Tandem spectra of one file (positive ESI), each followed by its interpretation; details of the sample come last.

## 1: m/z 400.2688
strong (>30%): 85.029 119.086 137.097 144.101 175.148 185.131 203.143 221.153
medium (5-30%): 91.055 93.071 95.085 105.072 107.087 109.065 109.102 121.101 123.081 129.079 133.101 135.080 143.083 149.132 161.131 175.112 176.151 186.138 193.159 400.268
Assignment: CAR 14:2;O2, C21H37NO6, [M+H]+; acylcarnitine by its class-specific fragments. Only the carbons, unsaturation and extra oxygens of the chain are known. It comes off at 5.0 min.
Fragment ions: 85.029 C4H5O2+; 91.055 C7H7+; 95.085 C7H11+; 109.065 C7H9O+; 109.102 C8H13+; 119.086 C9H11+; 121.101 C9H13+; 123.081 C8H11O+; 133.101 C10H13+; 135.080 C9H11O+; 137.097 C9H13O+; 144.101 C7H14NO2+; 149.132 C11H17+; 175.112 C12H15O+; 175.148 C13H19+; 185.131 C14H17+; 193.159 C13H21O+; 203.143 C14H19O+; 221.153 C14H21O2+; 400.268 C21H38NO6+ (precursor)

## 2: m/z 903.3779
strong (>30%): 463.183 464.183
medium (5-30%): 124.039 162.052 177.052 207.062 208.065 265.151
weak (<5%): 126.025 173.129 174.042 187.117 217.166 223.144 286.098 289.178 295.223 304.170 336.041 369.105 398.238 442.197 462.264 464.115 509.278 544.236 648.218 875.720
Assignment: Ion formula C48H56N4NaO12+; adduct and structure open. Another ion of the same compound would help confirm this. Confidence 0.95. It comes off at 4.4 min.
Fragment ions: 124.039 C6H6NO2+; 162.052 C7H9NNaO2+; 177.052 C8H10NaO3+; 286.098 C18H12N3O+

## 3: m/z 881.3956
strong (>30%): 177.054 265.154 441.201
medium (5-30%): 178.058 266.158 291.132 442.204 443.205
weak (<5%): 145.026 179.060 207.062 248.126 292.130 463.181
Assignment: Ion formula C48H57N4O12+; adduct and structure open. Confidence 0.97. It comes off at 4.4 min.
Fragment ions: 177.054 C10H9O3+; 265.154 C14H21N2O3+; 441.201 C24H29N2O6+

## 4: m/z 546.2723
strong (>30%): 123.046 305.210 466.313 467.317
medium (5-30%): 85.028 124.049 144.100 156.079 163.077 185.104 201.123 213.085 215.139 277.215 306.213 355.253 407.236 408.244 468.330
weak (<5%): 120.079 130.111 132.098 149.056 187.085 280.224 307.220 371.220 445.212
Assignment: Ion C26H44NO9S+, likely [M+H]+ of C26H43NO9S; structure open. Confidence 0.91. It comes off at 5.2 min.
Fragment ions: 85.028 C4H5O2+; 277.215 C18H29O2+; 305.210 C19H29O3+; 371.220 C23H31O4+; 408.244 C19H38NO6S+; 466.313 C26H44NO6+ (SO3 lost)
Possible structures for C26H43NO9S [M+H]+ (probability): C[N+](C)(C)CC(CC(=O)[O-])OC(=O)CCCCCCCCCCCCc1cc(O)cc(OS(=O)(=O)O)c1 (in silico) 22%; something else 78%

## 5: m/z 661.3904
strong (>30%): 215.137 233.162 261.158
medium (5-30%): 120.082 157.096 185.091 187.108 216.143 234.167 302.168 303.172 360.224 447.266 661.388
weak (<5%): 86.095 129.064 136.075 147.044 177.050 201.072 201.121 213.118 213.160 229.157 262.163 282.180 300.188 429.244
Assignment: Ion C33H53N6O8+, likely [M+H]+ of C33H52N6O8; structure open. Confidence 0.96. It comes off at 4.0 min.
Fragment ions: 120.082 C8H10N+; 185.091 C8H13N2O3+; 187.108 C8H15N2O3+; 261.158 C15H21N2O2+; 282.180 C14H24N3O3+; 302.168 C8H24N5O7+; 360.224 C15H30N5O5+; 661.388 C33H53N6O8+ (precursor)
Possible structures for C33H52N6O8 [M+H]+ (probability): CC(C)CC(NC(=O)C(N)Cc1ccccc1)C(=O)NC(C(=O)NC(CO)C(=O)N1CCCC1C(=O)NC(C(=O)O)C(C)C)C(C)C (in silico) 9%; CCC(C)C(NC(=O)C(N)Cc1ccccc1)C(=O)NC(C(=O)NC(CO)C(=O)N1CCCC1C(=O)NC(C(=O)O)C(C)C)C(C)C (in silico) 5%; something else 86%

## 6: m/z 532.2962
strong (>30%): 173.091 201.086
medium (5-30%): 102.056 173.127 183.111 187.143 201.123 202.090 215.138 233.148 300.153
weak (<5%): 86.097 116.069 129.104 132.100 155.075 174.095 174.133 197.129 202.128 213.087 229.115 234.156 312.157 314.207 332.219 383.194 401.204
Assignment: Ion C23H42N5O9+, likely [M+H]+ of C23H41N5O9; structure open. Confidence 0.95. It comes off at 3.3 min.
Fragment ions: 86.097 C5H12N+; 102.056 C4H8NO2+; 201.086 C8H13N2O4+; 201.123 C9H17N2O3+; 215.138 C10H19N2O3+; 229.115 C5H17N4O6+

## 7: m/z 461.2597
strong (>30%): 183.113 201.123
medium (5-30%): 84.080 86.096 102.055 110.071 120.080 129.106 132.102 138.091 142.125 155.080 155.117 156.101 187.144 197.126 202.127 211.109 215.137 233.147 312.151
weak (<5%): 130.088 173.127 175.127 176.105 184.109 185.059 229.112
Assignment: Ion C20H37N4O8+, likely [M+H]+ of C20H36N4O8; structure open. Confidence 0.95. It comes off at 3.3 min.
Fragment ions: 84.080 C5H10N+; 86.096 C5H12N+; 102.055 C4H8NO2+; 110.071 C5H8N3+; 120.080 C8H10N+; 132.102 C6H14NO2+; 138.091 C8H12NO+; 155.117 C8H15N2O+; 156.101 C8H14NO2+; 173.127 C8H17N2O2+; 183.113 C9H15N2O2+; 184.109 C8H14N3O2+; 185.059 C12H9O2+; 187.144 C9H19N2O2+; 201.123 C9H17N2O3+; 211.109 C10H15N2O3+; 215.137 C10H19N2O3+
Possible structures for C20H36N4O8 [M+H]+ (probability): CC(C)CC(NC(=O)C(NC(=O)C(NC(=O)C(N)CCC(=O)O)C(C)C)C(C)O)C(=O)O (in silico) 8%; CCC(C)C(NC(=O)C(NC(=O)C(NC(=O)C(N)CCC(=O)O)C(C)C)C(C)O)C(=O)O (in silico) 5%; something else 87%

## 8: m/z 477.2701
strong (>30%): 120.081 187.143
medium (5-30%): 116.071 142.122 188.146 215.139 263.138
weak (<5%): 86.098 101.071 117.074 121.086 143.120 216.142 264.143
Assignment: Ion C24H37N4O6+, likely [M+H]+ of C24H36N4O6; structure open. Class: Polypeptides. Confidence 0.98. It comes off at 3.8 min.
Fragment ions: 116.071 C5H10NO2+; 120.081 C8H10N+; 142.122 C8H16NO+; 187.143 C9H19N2O2+; 215.139 C10H19N2O3+; 263.138 C14H19N2O3+
Possible structures for C24H36N4O6 [M+H]+ (probability): CCC(C)C(NC(=O)C(N)C(C)O)C(=O)NC(Cc1ccccc1)C(=O)N1CCCC1C(=O)O (in silico) 13%; CC(C)CC(NC(=O)C(N)C(C)O)C(=O)NC(Cc1ccccc1)C(=O)N1CCCC1C(=O)O (in silico) 8%; something else 79%

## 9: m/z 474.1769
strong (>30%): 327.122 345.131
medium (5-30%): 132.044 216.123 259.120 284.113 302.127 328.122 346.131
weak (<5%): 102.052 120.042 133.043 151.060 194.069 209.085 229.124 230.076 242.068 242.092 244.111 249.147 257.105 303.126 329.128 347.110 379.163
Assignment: Unknown. It comes off at 2.6 min.

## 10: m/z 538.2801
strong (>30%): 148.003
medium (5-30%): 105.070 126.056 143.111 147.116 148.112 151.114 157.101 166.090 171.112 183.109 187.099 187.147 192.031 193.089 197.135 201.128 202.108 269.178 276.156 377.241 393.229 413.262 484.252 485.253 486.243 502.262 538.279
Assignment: [M+Na]+ of C26H45NO7S: Taurocholic acid, CC(CCC(=O)NCCS(=O)(=O)O)C1CCC2C3C(O)CC4CC(O)CCC4(C)C3CC(O)C12C, or an isomer much like it. Class: Steroids and steroid derivatives. Confidence 0.93. It comes off at 4.6 min.
Fragment ions: 105.070 C8H9+; 126.056 C6H8NO2+; 147.116 C11H15+; 148.112 C10H14N+; 157.101 C12H13+; 166.090 C6H16NO2S+; 187.147 C14H19+; 192.031 C4H11NNaO4S+; 193.089 C8H17O3S+; 201.128 C14H17O+; 202.108 C9H16NO4+; 276.156 C14H23NNaO3+; 413.262 C22H39NO4S+•; 538.279 C26H45NNaO7S+ (precursor)
Possible structures for C26H45NO7S [M+Na]+ (probability): Taurocholic acid, CC(CCC(=O)NCCS(=O)(=O)O)C1CCC2C3C(O)CC4CC(O)CCC4(C)C3CC(O)C12C 30%; CC(CCC(=O)NCCS(=O)(=O)O)C1CCC2C3CC(O)C4CC(O)CCC4(C)C3CC(O)C12C 15%; CC(CCC(=O)NCCS(=O)(=O)O)C1CCC2C3(O)CCC4CC(O)CCC4(C)C3CC(O)C12C 7%; taurohyocholic acid, CC(CCC(=O)NCCS(=O)(=O)O)C1CCC2C3C(O)C(O)C4CC(O)CCC4(C)C3CCC12C 5%; CC(CCC(=O)NCCS(=O)(=O)O)C1C(O)CC2C3C(O)CC4CC(O)CCC4(C)C3CCC21C 5%; something else 38%

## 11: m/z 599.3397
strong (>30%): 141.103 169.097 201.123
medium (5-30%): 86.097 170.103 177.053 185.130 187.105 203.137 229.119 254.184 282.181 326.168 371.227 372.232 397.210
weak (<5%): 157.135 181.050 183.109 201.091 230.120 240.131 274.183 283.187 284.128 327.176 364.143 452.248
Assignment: Ion C27H47N6O9+, likely [M+H]+ of C27H46N6O9; structure open. Confidence 0.97. It comes off at 3.6 min.
Fragment ions: 86.097 C5H12N+; 141.103 C7H13N2O+; 157.135 C8H17N2O+; 169.097 C8H13N2O2+; 177.053 C6H5N6O+; 201.091 C13H13O2+; 201.123 C9H17N2O3+; 282.181 C14H24N3O3+; 284.128 C17H18NO3+; 326.168 C10H24N5O7+; 397.210 C18H29N4O6+

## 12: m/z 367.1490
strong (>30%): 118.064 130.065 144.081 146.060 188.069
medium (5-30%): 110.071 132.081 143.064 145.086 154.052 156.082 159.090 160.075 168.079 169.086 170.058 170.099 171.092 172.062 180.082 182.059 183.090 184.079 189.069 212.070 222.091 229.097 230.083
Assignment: Tentative: 1-beta-D-Glucopyranosyl-L-tryptophan (C17H22N2O7, [M+H]+), NC(Cc1cn(C2OC(CO)C(O)C(O)C2O)c2ccccc12)C(=O)O, or a close isomer. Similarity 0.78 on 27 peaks. It comes off at 2.3 min.
Fragment ions: 118.064 C8H8N+; 130.065 C9H8N+; 132.081 C9H10N+; 144.081 C10H10N+; 146.060 C9H8NO+; 156.082 C11H10N+; 160.075 C10H10NO+; 168.079 C12H10N+; 170.058 C8H10O4+•; 180.082 C13H10N+; 182.059 C12H8NO+; 183.090 C12H11N2+; 188.069 C11H10NO2+; 222.091 C15H12NO+; 229.097 C13H13N2O2+

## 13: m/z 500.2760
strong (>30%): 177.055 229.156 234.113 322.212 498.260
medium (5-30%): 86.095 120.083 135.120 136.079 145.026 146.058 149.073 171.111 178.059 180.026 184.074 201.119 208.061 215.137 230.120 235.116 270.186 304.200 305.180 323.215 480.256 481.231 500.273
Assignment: Ion C27H38N3O6+, likely [M+H]+ of C27H37N3O6; structure open. Confidence 0.96. It comes off at 3.9 min.
Fragment ions: 86.095 C5H12N+; 177.055 C10H9O3+; 180.026 C3H6N3O6+; 184.074 C12H10NO+; 208.061 C10H10NO4+; 215.137 C10H19N2O3+; 229.156 C11H21N2O3+; 234.113 C13H16NO3+; 270.186 C18H24NO+; 322.212 C17H28N3O3+; 500.273 C27H38N3O6+ (precursor)
Possible structures for C27H37N3O6 [M+H]+ (probability): COc1cc(C=CC(=O)NCCCNCCCCNC(=O)CCc2ccc(O)c(OC)c2)ccc1O (in silico) 16%; something else 84%

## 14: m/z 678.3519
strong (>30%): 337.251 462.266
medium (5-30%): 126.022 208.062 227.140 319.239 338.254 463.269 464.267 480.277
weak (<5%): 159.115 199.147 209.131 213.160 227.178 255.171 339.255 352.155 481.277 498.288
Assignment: Ion C32H56NO12S+, likely [M+H]+ of C32H55NO12S; structure open. Confidence 0.95. It comes off at 4.3 min.
Fragment ions: 126.022 C2H8NO3S+; 208.062 C7H14NO4S+; 319.239 C24H31+; 337.251 C24H33O+
Possible structures for C32H55NO12S [M+H]+ (probability): CC(CCC(=O)NCCS(=O)(=O)O)C1CCC2C3C(O)CC4CC(OC5OC(CO)C(O)C(O)C5O)CCC4(C)C3CC(O)C12C 43%; something else 57%

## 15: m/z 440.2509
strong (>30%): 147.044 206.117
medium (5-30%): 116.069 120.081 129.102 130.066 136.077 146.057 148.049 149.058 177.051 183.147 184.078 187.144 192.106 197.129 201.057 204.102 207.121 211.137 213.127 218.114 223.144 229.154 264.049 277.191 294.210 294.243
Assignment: Ion C25H34N3O4+, likely [M+H]+ of C25H33N3O4; structure open. Confidence 0.90. It comes off at 3.6 min.
Fragment ions: 120.081 C8H10N+; 129.102 C6H13N2O+; 130.066 C9H8N+; 136.077 C8H10NO+; 147.044 C9H7O2+; 187.144 C9H19N2O2+; 197.129 C10H17N2O2+; 204.102 C12H14NO2+; 206.117 C12H16NO2+; 213.127 C15H17O+; 218.114 C8H16N3O4+; 223.144 C12H19N2O2+; 229.154 C11H21N2O3+; 277.191 C16H25N2O2+
Possible structures for C25H33N3O4 [M+H]+ (probability): O=C(C=Cc1ccc(O)cc1)NCCCCNCCCNC(=O)CCc1ccc(O)cc1 (in silico) 19%; something else 81%

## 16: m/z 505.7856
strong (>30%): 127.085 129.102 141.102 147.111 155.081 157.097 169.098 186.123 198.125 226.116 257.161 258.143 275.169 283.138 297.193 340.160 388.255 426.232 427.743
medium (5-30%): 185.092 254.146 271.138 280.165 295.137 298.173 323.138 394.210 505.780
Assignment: No annotation. It comes off at 2.9 min.

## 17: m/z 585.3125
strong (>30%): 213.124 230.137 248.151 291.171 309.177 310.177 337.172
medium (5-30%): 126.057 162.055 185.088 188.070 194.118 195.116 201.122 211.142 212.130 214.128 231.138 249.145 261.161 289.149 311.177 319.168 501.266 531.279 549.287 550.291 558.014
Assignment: Ion C27H45N4O10+, likely [M+H]+ of C27H44N4O10; structure open. Confidence 0.92. It comes off at 2.9 min.
Fragment ions: 162.055 C9H8NO2+; 188.070 C11H10NO2+; 194.118 C11H16NO2+; 195.116 C15H15+; 201.122 C9H17N2O3+; 211.142 C6H19N4O4+; 212.130 C14H16N2+•; 213.124 C10H17N2O3+; 248.151 C11H22NO5+; 249.145 C10H21N2O5+; 261.161 C15H21N2O2+; 289.149 C11H21N4O5+; 291.171 C16H23N2O3+; 309.177 C11H25N4O6+; 310.177 C15H24N3O4+; 319.168 C22H23O2+; 337.172 C12H25N4O7+; 501.266 C25H41O10+ (C2H4N4 lost); 531.279 C27H39N4O7+ (3 H2O lost); 549.287 C27H41N4O8+ (2 H2O lost)
Possible structures for C27H44N4O10 [M+H]+ (probability): CC(C)CC(NCC(=O)C(O)C(O)C(O)CO)C(=O)N1CCCC1C(=O)N1CCCC1C(=O)N1CCCC1C(=O)O (in silico) 15%; CCC(C)C(NCC(=O)C(O)C(O)C(O)CO)C(=O)N1CCCC1C(=O)N1CCCC1C(=O)N1CCCC1C(=O)O (in silico) 5%; something else 80%

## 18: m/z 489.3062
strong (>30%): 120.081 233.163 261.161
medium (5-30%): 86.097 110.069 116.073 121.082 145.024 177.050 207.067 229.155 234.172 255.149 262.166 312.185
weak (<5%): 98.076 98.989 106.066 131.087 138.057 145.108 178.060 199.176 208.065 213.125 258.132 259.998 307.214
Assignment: Ion C26H41N4O5+, likely [M+H]+ of C26H40N4O5; structure open. Confidence 0.94. It comes off at 4.2 min.
Fragment ions: 86.097 C5H12N+; 120.081 C8H10N+; 145.024 C4H5N2O4+; 145.108 C5H13N4O+; 177.050 C5H9N2O5+; 207.067 C12H7N4+; 229.155 C11H21N2O3+; 233.163 C14H21N2O+; 234.172 C14H22N2O+•; 255.149 C16H19N2O+; 261.161 C15H21N2O2+

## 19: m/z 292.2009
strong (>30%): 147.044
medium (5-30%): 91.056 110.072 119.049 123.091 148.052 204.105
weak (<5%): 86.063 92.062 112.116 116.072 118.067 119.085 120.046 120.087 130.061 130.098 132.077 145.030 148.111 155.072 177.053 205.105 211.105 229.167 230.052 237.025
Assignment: Ion C16H26N3O2+, likely [M+H]+ of C16H25N3O2; structure open. Confidence 0.92. It comes off at 3.8 min.
Fragment ions: 110.072 C5H8N3+; 119.049 C8H7O+; 123.091 C7H11N2+; 147.044 C9H7O2+
Possible structures for C16H25N3O2 [M+H]+ (probability): p-Coumaroyl spermidine, NCCCNCCCCNC(=O)C=Cc1ccc(O)cc1 18%; NCCCCNCCCNC(=O)C=Cc1ccc(O)cc1 (in silico) 16%; something else 66%

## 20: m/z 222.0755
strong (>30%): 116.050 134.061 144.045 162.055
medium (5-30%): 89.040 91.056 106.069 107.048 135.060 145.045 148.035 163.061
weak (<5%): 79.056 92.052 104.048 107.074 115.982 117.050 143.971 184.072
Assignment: Ion C11H12NO4+, likely [M+H]+ of C11H11NO4; structure open. Class: Indoles and derivatives. Confidence 0.99. It comes off at 3.5 min.
Fragment ions: 104.048 C7H6N+; 107.048 C7H7O+; 116.050 C8H6N+; 134.061 C8H8NO+ (C3H4O3 lost); 144.045 C9H6NO+ (C2H6O3 lost); 162.055 C9H8NO2+ (C2H4O2 lost); 163.061 C9H9NO2+•
Possible structures for C11H11NO4 [M+H]+ (probability): 3,5-dihydroxy-3-(2-oxopropyl)-1H-indol-2-one, CC(=O)CC1(O)C(=O)Nc2ccc(O)cc21 22%; Methyl 5-hydroxyoxindole-3-acetate, COC(=O)CC1C(=O)Nc2ccc(O)cc21 16%; (7-hydroxy-2-oxo-3,4-dihydro-1H-quinolin-3-yl) acetate, CC(=O)OC1Cc2ccc(O)cc2NC1=O 3%; something else 59%

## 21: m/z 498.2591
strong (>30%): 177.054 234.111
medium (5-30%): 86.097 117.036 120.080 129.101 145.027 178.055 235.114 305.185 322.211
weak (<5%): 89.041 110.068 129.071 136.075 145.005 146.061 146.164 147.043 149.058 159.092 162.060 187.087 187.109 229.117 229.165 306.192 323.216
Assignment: Ion C27H36N3O6+, likely [M+H]+ of C27H35N3O6; structure open. Confidence 0.94. It comes off at 3.8 min.
Fragment ions: 86.097 C5H12N+; 120.080 C8H10N+; 129.101 C6H13N2O+; 136.075 C8H10NO+; 145.027 C9H5O2+; 177.054 C10H9O3+; 229.117 C10H17N2O4+; 234.111 C13H16NO3+; 305.185 C17H25N2O3+; 322.211 C17H28N3O3+
Possible structures for C27H35N3O6 [M+H]+ (probability): Di-feruloyl-spermidine, COc1cc(C=CC(=O)NCCCCNCCCNC(=O)C=Cc2ccc(O)c(OC)c2)ccc1O 30%; COc1cc(C=CC(=O)NCCCN(CCCCN)C(=O)C=Cc2ccc(O)c(OC)c2)ccc1O 7%; something else 63%

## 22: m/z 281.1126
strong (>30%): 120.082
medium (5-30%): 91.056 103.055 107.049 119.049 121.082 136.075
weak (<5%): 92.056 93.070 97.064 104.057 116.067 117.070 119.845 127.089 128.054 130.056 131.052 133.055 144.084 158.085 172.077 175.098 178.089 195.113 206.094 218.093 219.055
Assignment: Ion C13H17N2O5+, likely [M+H]+ of C13H16N2O5; structure open. Class: Carboxylic acids and derivatives. Confidence 0.94. It comes off at 2.4 min.
Fragment ions: 103.055 C8H7+; 107.049 C7H7O+; 119.049 C8H7O+; 120.082 C8H10N+; 136.075 C8H10NO+
Possible structures for C13H16N2O5 [M+H]+ (probability): H-phe-asp-oh, NC(Cc1ccccc1)C(=O)NC(CC(=O)O)C(=O)O 23%; Asp-Phe, NC(CC(=O)O)C(=O)NC(Cc1ccccc1)C(=O)O 4%; CC(NC(=O)NC(Cc1ccccc1)C(=O)O)C(=O)O (in silico) 3%; something else 70%

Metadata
Organism: Mus musculus
Mass spectrometer: maXis
Preparation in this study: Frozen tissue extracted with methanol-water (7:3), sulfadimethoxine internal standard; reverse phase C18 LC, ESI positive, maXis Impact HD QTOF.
Treatment: vehicle gavage
Extract: methanol-water (7:3)
Method: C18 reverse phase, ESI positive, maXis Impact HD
Health: healthy
Material: caecum
Background: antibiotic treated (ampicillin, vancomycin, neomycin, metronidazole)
Project: Antibiotic Mice All Tissue
